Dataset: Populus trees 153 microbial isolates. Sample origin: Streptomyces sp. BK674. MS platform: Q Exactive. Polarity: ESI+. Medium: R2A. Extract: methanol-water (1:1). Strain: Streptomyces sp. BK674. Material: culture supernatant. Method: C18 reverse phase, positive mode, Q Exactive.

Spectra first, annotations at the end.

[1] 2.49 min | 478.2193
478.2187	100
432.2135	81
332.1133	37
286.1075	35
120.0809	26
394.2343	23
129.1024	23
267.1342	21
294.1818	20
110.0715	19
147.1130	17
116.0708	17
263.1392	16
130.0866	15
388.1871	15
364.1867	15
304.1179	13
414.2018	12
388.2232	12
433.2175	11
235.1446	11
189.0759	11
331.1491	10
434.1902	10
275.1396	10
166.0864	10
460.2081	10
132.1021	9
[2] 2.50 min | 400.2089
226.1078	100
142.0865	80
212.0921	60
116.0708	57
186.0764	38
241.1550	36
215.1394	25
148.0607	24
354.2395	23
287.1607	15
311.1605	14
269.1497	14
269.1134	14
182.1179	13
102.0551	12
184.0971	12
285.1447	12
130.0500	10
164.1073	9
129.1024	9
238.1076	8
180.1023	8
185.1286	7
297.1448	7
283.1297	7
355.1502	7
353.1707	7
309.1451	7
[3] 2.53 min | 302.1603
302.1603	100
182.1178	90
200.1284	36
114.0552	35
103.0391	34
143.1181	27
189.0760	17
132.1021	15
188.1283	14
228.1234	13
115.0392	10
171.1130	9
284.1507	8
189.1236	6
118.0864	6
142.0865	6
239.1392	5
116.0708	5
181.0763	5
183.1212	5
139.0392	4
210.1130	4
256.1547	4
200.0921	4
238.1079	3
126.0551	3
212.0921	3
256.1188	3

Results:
1 (478.2193): C23H32N3O8+; most likely C23H31N3O8 as [M+H]+. No structure assigned.
Fragment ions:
110.0715 = C5H8N3+
116.0708 = C5H10NO2+
130.0866 = C6H12NO2+
132.1021 = C6H14NO2+
147.1130 = C6H15N2O2+
166.0864 = C9H12NO2+
189.0759 = C8H13O5+
235.1446 = C13H19N2O2+
263.1392 = C14H19N2O3+
267.1342 = C13H19N2O4+
275.1396 = C15H19N2O3+
286.1075 = C16H16NO4+
294.1818 = C15H24N3O3+
304.1179 = C16H18NO5+
331.1491 = C14H23N2O7+
332.1133 = C17H18NO6+
364.1867 = C18H26N3O5+
388.1871 = C20H26N3O5+
388.2232 = C21H30N3O4+
394.2343 = C20H32N3O5+
414.2018 = C22H28N3O5+
432.2135 = C22H30N3O6+
460.2081 = C23H30N3O7+
478.2187 = C23H32N3O8+ precursor
2 (400.2089): C18H30N3O7+; most likely C18H29N3O7 as [M+H]+. No structure assigned.
Fragment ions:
102.0551 = C4H8NO2+
116.0708 = C5H10NO2+
130.0500 = C5H8NO3+
142.0865 = C7H12NO2+
148.0607 = C5H10NO4+
164.1073 = C10H14NO+
180.1023 = C10H14NO2+
182.1179 = C10H16NO2+
184.0971 = C9H14NO3+
185.1286 = C9H17N2O2+
186.0764 = C8H12NO4+
212.0921 = C10H14NO4+
215.1394 = C10H19N2O3+
226.1078 = C11H16NO4+
238.1076 = C12H16NO4+
241.1550 = C12H21N2O3+
269.1134 = C12H17N2O5+
269.1497 = C13H21N2O4+
283.1297 = C13H19N2O5+
285.1447 = C13H21N2O5+
287.1607 = C13H23N2O5+
297.1448 = C14H21N2O5+
309.1451 = C15H21N2O5+
311.1605 = C15H23N2O5+
353.1707 = C17H25N2O6+
355.1502 = C16H23N2O7+
3 (302.1603): Ion formula probably C14H24NO6+.
Fragment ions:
103.0391 = C4H7O3+
114.0552 = C5H8NO2+
115.0392 = C5H7O3+
116.0708 = C5H10NO2+
118.0864 = C5H12NO2+
132.1021 = C6H14NO2+
139.0392 = C7H7O3+
142.0865 = C7H12NO2+
182.1178 = C10H16NO2+
188.1283 = C9H18NO3+
189.0760 = C8H13O5+
200.1284 = C10H18NO3+
210.1130 = C11H16NO3+
228.1234 = C11H18NO4+
256.1547 = C13H22NO4+
302.1603 = C14H24NO6+ precursor
